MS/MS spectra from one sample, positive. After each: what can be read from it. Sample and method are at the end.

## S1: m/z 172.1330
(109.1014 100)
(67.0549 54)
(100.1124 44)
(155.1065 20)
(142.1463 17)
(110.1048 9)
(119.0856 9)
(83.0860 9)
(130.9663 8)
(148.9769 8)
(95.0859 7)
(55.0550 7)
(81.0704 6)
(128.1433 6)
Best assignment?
Assigned ions: 155.1065 C9H15O2+, 109.1014 C8H13+, 67.0549 C5H7+. The ion is C9H18NO2+. Confidence 1.00. Retention time: 3.1 min.

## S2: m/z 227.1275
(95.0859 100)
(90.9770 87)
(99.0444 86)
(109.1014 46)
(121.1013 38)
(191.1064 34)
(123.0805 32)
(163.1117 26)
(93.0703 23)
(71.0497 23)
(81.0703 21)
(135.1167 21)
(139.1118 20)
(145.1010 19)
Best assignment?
Peaks explained: 99.0444 C5H7O2+, 95.0859 C7H11+. Ion C12H19O4+, likely [M+H]+ of C12H18O4; structure open. Confidence 0.96. Retention time: 3.1 min.

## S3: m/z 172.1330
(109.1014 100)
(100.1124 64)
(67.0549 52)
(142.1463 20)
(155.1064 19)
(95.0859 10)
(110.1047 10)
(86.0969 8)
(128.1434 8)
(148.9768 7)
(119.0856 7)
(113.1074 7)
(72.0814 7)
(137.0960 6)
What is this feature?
Main product ions: 109.1014 C8H13+, 67.0549 C5H7+. The ion is C9H18NO2+. Confidence 1.00. Retention time: 3.4 min.

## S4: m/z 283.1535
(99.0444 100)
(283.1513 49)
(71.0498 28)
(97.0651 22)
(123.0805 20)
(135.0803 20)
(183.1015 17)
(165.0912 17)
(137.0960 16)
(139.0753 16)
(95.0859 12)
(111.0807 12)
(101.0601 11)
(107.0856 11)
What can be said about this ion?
Fragments: 123.0805 C8H11O+, 99.0444 C5H7O2+, 97.0651 C6H9O+, 71.0498 C4H7O+. The ion is C15H23O5+. Confidence 0.99. Retention time: 3.0 min.
Candidates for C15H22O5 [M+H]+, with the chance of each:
  2,5,8,11,14-Pentadecanepentone, CC(=O)CCC(=O)CCC(=O)CCC(=O)CCC(C)=O, p=13%
  4,4-bis(2-oxopropyl)nonane-2,5,8-trione, CC(=O)CCC(=O)C(CC(C)=O)(CC(C)=O)CC(C)=O, p=7%
  none of these, p=80%

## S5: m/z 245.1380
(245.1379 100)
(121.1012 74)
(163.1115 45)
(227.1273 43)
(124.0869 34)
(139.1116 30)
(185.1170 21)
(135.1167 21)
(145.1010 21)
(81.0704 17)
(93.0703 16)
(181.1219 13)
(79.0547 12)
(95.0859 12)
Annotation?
Peaks explained: 227.1273 C12H19O4+, 185.1170 C10H17O3+, 163.1115 C11H15O+, 139.1116 C9H15O+, 135.1167 C10H15+, 121.1012 C9H13+. The ion is C12H21O5+. Confidence 1.00. Retention time: 3.1 min.

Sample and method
Species: Homo sapiens
MS platform: Q Exactive
Study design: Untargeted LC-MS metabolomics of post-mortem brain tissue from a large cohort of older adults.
Sample metadata: material: brain tissue
Project: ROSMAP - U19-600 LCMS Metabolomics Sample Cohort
